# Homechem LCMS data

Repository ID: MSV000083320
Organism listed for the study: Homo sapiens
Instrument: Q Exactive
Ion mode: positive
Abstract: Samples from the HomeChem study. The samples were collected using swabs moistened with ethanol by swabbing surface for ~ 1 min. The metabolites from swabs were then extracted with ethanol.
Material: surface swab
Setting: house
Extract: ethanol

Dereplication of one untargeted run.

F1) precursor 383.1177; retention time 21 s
98.9753 [5.0]
143.0186 [4.1] <C2H7O7+>
157.0170 [5.1]
158.9962 [4.9]
170.9960 [5.0]
173.0121 [4.4]
175.0281 [6.0]
177.0065 [3.6]
193.0016 [3.2]
203.0248 [9.3]
203.0524 [100.0] <C6H12NaO6+>
221.0333 [26.2]
239.0437 [12.5]
245.0331 [4.8]
263.0420 [17.0]
281.0537 [4.0]
292.9856 [3.5]
310.9954 [3.0]
365.0082 [4.2]
Assignment: The ion is C12H24NaO12+.

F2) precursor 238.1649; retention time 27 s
86.0601 [3.5] <C4H8NO+>
87.0440 [2.7] <C4H7O2+>
88.0757 [1.6] <C4H10NO+>
100.0759 [1.6] <C5H10NO+>
102.0915 [1.9] <C5H12NO+>
104.0705 [7.4] <C4H10NO2+>
114.0914 [1.0]
118.0862 [2.4] <C5H12NO2+>
120.0807 [1.0]
132.1017 [14.8] <C6H14NO2+>
134.0963 [1.3] <C9H12N+>
136.0762 [1.2] <C8H10NO+>
136.0969 [2.1] <C5H14NO3+>
148.0757 [0.9]
150.0916 [1.3] <C9H12NO+ (loss of CH12O4)>
152.0710 [1.7]
152.1075 [1.0]
166.0866 [1.1]
176.1071 [1.8]
176.1280 [28.0] <C8H18NO3+ (loss of C2H6O2)>
178.0870 [1.6]
180.1023 [2.2]
180.1227 [5.2] <C7H18NO4+ (loss of C3H6O)>
190.1434 [5.1] <C9H20NO3+ (loss of CH4O2)>
192.0863 [1.0]
192.1022 [4.9]
194.0817 [1.6]
194.1181 [1.6]
194.1376 [1.1]
202.0866 [1.2]
202.1232 [3.0]
215.0214 [2.5]
220.0969 [7.8]
220.1326 [7.9]
233.0336 [1.3]
238.1657 [100.0] <C10H24NO5+ precursor>
Assignment: The ion is C10H24NO5+.

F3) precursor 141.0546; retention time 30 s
79.0544 [3.8]
81.0336 [14.3] <C5H5O+ (loss of C2H4O2)>
81.0700 [4.1]
85.0285 [10.6] <C4H5O2+ (loss of C3H4O)>
85.0649 [3.3]
93.0699 [3.6]
95.0491 [97.5] <C6H7O+ (loss of CH2O2)>
95.0855 [19.1]
97.0283 [7.3] <C5H5O2+ (loss of C2H4O)>
97.0648 [15.5] <C6H9O+ (loss of CO2)>
99.0077 [3.9]
99.0440 [24.1] <C5H7O2+ (loss of C2H2O)>
100.0243 [9.2]
109.0284 [100.0] <C6H5O2+ (loss of CH4O)>
113.0345 [8.6]
113.0596 [33.3] <C6H9O2+ (loss of CO)>
118.0347 [3.1]
123.0440 [14.5] <C7H7O2+ (loss of H2O)>
123.0804 [7.9]
141.0546 [95.3] <C7H9O3+ precursor>
Assignment: The ion is C7H9O3+.

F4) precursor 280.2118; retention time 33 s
84.0808 [11.0] <C5H10N+>
87.0439 [3.1] <C4H7O2+>
102.0911 [2.5]
110.0963 [5.6] <C7H12N+>
128.1070 [24.6] <C7H14NO+>
146.1174 [9.0] <C7H16NO2+>
150.0912 [2.9]
163.0273 [2.8]
164.0307 [2.7]
180.1015 [3.9]
186.1489 [10.7] <C10H20NO2+ (loss of C3H10O3)>
204.1594 [77.1] <C10H22NO3+ (loss of C3H8O2)>
208.0573 [2.9]
234.0735 [7.0]
244.1323 [4.1]
252.0842 [4.8]
262.1074 [4.3]
262.1442 [8.8]
262.2012 [27.0] <C13H28NO4+ (loss of H2O)>
280.2115 [100.0] <C13H30NO5+ precursor>
Assignment: C13H30NO5+; most likely C13H29NO5 as [M+H]+. No structure assigned.

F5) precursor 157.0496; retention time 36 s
83.0493 [6.7] <C5H7O+ (loss of C2H2O3)>
93.0698 [3.1]
97.0284 [100.0] <C5H5O2+ (loss of C2H4O2)>
97.0647 [16.5]
99.0439 [4.6] <C5H7O2+ (loss of C2H2O2)>
111.0440 [11.2] <C6H7O2+ (loss of CH2O2)>
111.0804 [9.6]
125.0232 [3.9]
139.0393 [6.2] <C7H7O3+ (loss of H2O)>
139.0754 [8.0]
157.0496 [24.9] <C7H9O4+ precursor>
Assignment: C7H9O4+; most likely C7H8O4 as [M+H]+. No structure assigned.

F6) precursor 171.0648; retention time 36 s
79.0543 [5.8]
83.0492 [8.7] <C5H7O+ (loss of C3H4O3)>
95.0492 [3.3] <C6H7O+ (loss of C2H4O3)>
97.0648 [6.1] <C6H9O+ (loss of C2H2O3)>
107.0490 [4.7] <C7H7O+ (loss of CH2O2 + H2O)>
109.0647 [3.1] <C7H9O+ (loss of CH2O3)>
111.0440 [59.9] <C6H7O2+ (loss of C2H4O2)>
111.0803 [5.3]
125.0596 [11.9] <C7H9O2+ (loss of CH2O2)>
125.0960 [3.7]
135.0439 [8.3]
139.0389 [100.0] <C7H7O3+ (loss of CH4O)>
153.0545 [16.0] <C8H9O3+ (loss of H2O)>
153.0905 [4.9]
171.0645 [20.3] <C8H11O4+ precursor>
Assignment: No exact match. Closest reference: 3,4-Dihydroxymandelic acid, O=C(O)C(O)c1ccc(O)c(O)c1 ([M+H-H2O]+ 167.0339), shifted by +4.0313 (+H4). Ion formula C8H11O4+. Most simply four more hydrogens, position undetermined. The scaffold is a hypothesis.

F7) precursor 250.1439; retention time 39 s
94.0651 [1.5] <C6H8N+>
107.0729 [1.9]
120.0805 [6.1] <C8H10N+>
121.0884 [1.1]
134.0966 [1.2]
148.0752 [1.1]
150.0908 [1.7] <C9H12NO+>
162.0914 [1.6] <C10H12NO+ (loss of C4H8O2)>
164.1068 [1.9] <C10H14NO+ (loss of C4H6O2)>
174.0912 [1.4]
174.1484 [2.1]
176.1072 [4.6] <C11H14NO+ (loss of C3H6O2)>
190.1226 [13.0] <C12H16NO+ (loss of C2H4O2)>
204.1378 [4.6] <C13H18NO+ (loss of CH2O2)>
206.1174 [1.2]
214.1228 [5.2] <C14H16NO+ (loss of 2 H2O)>
232.0965 [1.9]
232.1332 [35.6] <C14H18NO2+ (loss of H2O)>
232.1564 [1.9]
250.1439 [100.0] <C14H20NO3+ precursor>
Assignment: The ion is C14H20NO3+.

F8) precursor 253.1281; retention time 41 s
79.0543 [7.7] <C6H7+>
85.0284 [21.3] <C4H5O2+>
87.0442 [19.4] <C4H7O2+>
89.0597 [100.0] <C4H9O2+>
95.0490 [13.4] <C6H7O+>
103.0387 [10.5] <C4H7O3+>
109.0648 [9.8] <C7H9O+>
113.0596 [7.2] <C6H9O2+>
119.0491 [8.2] <C8H7O+>
121.0646 [13.8] <C8H9O+>
123.0439 [6.8] <C7H7O2+>
123.0806 [5.5]
127.0398 [5.6] <C6H7O3+>
129.0545 [49.4] <C6H9O3+>
133.0858 [57.3]
137.0596 [7.1] <C8H9O2+>
147.0443 [5.7]
147.0809 [7.0]
149.0596 [14.4] <C9H9O2+>
161.0592 [7.4]
165.0547 [6.4] <C9H9O3+ (loss of CH12O4)>
175.0391 [9.0]
177.0550 [9.4]
189.0427 [7.7]
191.0334 [6.3]
193.0493 [8.1]
193.0853 [6.9]
194.0819 [5.5]
207.0648 [18.8]
207.1214 [9.8]
217.0864 [7.1]
217.1075 [16.2] <C10H17O5+ (loss of 2 H2O)>
235.0593 [32.3]
235.1162 [27.3]
235.1447 [11.5]
253.1263 [42.7] <C10H21O7+ precursor>
Assignment: The ion is C10H21O7+.

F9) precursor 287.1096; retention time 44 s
171.0626 [52.0] <C6H12NaO4+>
225.1091 [5.0] <C10H18NaO4+ (loss of CH2O3)>
229.0679 [5.1] <C8H14NaO6+ (loss of C3H6O)>
241.0746 [1.6]
269.0996 [15.5] <C11H18NaO6+ (loss of H2O)>
287.1100 [100.0] <C11H20NaO7+ precursor>
Assignment: C11H20NaO7+; most likely C11H20O7 as [M+Na]+. No structure assigned.

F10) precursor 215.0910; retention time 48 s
79.0546 [12.4] <C6H7+>
81.0700 [47.3] <C6H9+>
83.0491 [10.1] <C5H7O+>
84.9596 [9.1]
85.0647 [8.1] <C5H9O+>
91.0544 [16.1] <C7H7+>
93.0698 [17.3] <C7H9+>
95.0489 [30.0] <C6H7O+>
95.0856 [13.2] <C7H11+>
97.0649 [35.5] <C6H9O+>
99.0442 [37.5] <C5H7O2+>
107.0853 [11.0] <C8H11+>
109.0647 [45.8] <C7H9O+>
111.0440 [14.1] <C6H7O2+>
111.0804 [9.2] <C7H11O+>
119.0495 [12.8] <C8H7O+ (loss of C2H8O4)>
123.0805 [18.0]
125.0595 [17.8] <C7H9O2+ (loss of C3H6O3)>
127.0383 [8.7] <C6H7O3+ (loss of C4H8O2)>
127.0752 [14.3] <C7H11O2+ (loss of C3H4O3)>
127.1114 [46.5] <C8H15O+ (loss of C2O4)>
137.0598 [62.8] <C8H9O2+ (loss of C2H6O3)>
141.0545 [10.9] <C7H9O3+ (loss of C3H6O2)>
141.0908 [11.1] <C8H13O2+ (loss of C2H2O3)>
151.0753 [19.3] <C9H11O2+ (loss of CH2O2 + H2O)>
151.1118 [12.5]
153.0549 [8.8] <C8H9O3+ (loss of C2H6O2)>
155.0703 [70.5] <C8H11O3+ (loss of C2H4O2)>
155.1068 [42.4]
167.0698 [10.5] <C9H11O3+ (loss of CH4O2)>
169.0857 [21.2] <C9H13O3+ (loss of CH2O2)>
179.0688 [14.6]
179.1071 [11.1]
197.0805 [16.3] <C10H13O4+ (loss of H2O)>
197.1171 [27.1]
215.0899 [100.0] <C10H15O5+ precursor>
Assignment: C10H15O5+; most likely C10H14O5 as [M+H]+. No structure assigned.

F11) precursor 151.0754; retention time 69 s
79.0544 [12.5] <C6H7+ (loss of C3H4O2)>
81.0337 [5.4]
81.0700 [15.6] <C6H9+ (loss of C3H2O2)>
91.0542 [7.8] <C7H7+ (loss of C2H4O2)>
93.0698 [12.7] <C7H9+ (loss of C2H2O2)>
95.0491 [13.2] <C6H7O+ (loss of C3H4O)>
95.0854 [35.9] <C7H11+ (loss of C2O2)>
105.0698 [100.0] <C8H9+ (loss of CH2O2)>
107.0854 [7.8] <C8H11+ (loss of CO2)>
109.0647 [41.9] <C7H9O+ (loss of C2H2O)>
115.0541 [5.0]
123.0803 [41.9]
133.0647 [71.0] <C9H9O+ (loss of H2O)>
151.0753 [84.7] <C9H11O2+ precursor>
Assignment: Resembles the [M+H-H2O]+ spectrum of 3,4-dihydroxyphenylglycol (OCC(O)c1ccc(O)c(O)c1, m/z 153.0546); the precursor differs by +CH2 -O. Ion formula C9H11O2+. The scaffold is a hypothesis.

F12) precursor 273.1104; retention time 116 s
91.0542 [7.0] <C7H7+>
95.0492 [5.2] <C6H7O+>
119.0493 [4.7] <C8H7O+>
121.0647 [27.1] <C8H9O+>
123.0440 [8.8] <C7H7O2+>
131.0490 [3.3]
134.0360 [3.7]
137.0595 [8.3] <C8H9O2+>
149.0597 [58.5] <C9H9O2+>
151.0753 [32.7] <C9H11O2+>
152.0621 [3.9]
153.0698 [39.9] <C12H9+>
163.0751 [3.3]
167.0854 [7.7] <C13H11+>
181.0647 [100.0] <C13H9O+ (loss of C3H8O3)>
182.0726 [4.1]
185.0965 [3.5]
195.0805 [16.9] <C14H11O+ (loss of C2H6O3)>
198.0675 [10.7] <C13H10O2+•>
209.0599 [28.0] <C14H9O2+ (loss of C2H8O2)>
213.0909 [86.0] <C14H13O2+ (loss of C2H4O2)>
223.0751 [5.7] <C15H11O2+ (loss of CH6O2)>
226.0624 [4.2]
241.0858 [78.3] <C15H13O3+ (loss of CH4O)>
242.0931 [5.6]
258.0887 [3.6]
273.1095 [30.0] <C16H17O4+ precursor>
Assignment: C16H17O4+; most likely C16H16O4 as [M+H]+. No structure assigned.
Chance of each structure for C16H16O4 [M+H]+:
- 3,3'-dimethoxystilbene-4,4'-diol, COc1cc(C=Cc2ccc(O)c(OC)c2)ccc1O: 0.09
- COc1ccc(C=Cc2ccc(OC)c(O)c2)cc1O: 0.07
- not listed: 0.84
